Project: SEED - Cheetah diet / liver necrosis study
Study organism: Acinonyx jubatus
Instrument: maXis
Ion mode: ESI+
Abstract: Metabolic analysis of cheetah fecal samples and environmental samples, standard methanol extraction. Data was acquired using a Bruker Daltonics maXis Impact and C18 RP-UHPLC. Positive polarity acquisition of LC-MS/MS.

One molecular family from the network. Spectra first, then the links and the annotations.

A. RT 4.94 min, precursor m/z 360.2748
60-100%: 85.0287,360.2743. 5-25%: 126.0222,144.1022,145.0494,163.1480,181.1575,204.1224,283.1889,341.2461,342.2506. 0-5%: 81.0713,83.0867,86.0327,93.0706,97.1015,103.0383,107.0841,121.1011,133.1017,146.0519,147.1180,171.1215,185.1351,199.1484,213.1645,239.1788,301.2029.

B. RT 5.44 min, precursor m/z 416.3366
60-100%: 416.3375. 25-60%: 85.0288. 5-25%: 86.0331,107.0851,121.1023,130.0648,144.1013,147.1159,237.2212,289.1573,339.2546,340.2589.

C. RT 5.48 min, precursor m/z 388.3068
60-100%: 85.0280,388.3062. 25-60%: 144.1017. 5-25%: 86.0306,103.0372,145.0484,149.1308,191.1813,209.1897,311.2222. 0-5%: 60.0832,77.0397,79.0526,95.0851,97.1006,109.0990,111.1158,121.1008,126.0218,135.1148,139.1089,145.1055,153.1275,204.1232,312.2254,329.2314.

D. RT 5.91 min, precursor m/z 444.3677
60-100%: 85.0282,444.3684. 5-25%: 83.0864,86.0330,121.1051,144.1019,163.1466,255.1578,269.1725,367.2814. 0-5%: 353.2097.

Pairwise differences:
C - A: 28.0319 (+C2H4)
D - A: 84.0929 (+C6H12)
B - C: 28.0298 (+C2H4)

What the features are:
A: [M+H]+ of CAR 12:0;O, C19H37NO5 (rule-based lipid annotation). Only the carbons, unsaturation and extra oxygens of the chain are known.
C: Fragment formulas: 311.2222 C18H31O4+, 144.1017 C7H14NO2+, 85.0280 C4H5O2+. CAR 14:0;O, C21H41NO5, [M+H]+; acylcarnitine by its class-specific fragments. The places of the oxygens and of any double bond are not determined.
D: Fragment formulas: 144.1019 C7H14NO2+, 85.0282 C4H5O2+, 83.0864 C6H11+. Lipid: CAR 18:0;O (C25H49NO5, [M+H]+). The places of the oxygens and of any double bond are not determined.
B: [M+H]+ of CAR 16:0;O, C23H45NO5 (rule-based lipid annotation). Only the carbons, unsaturation and extra oxygens of the chain are known.
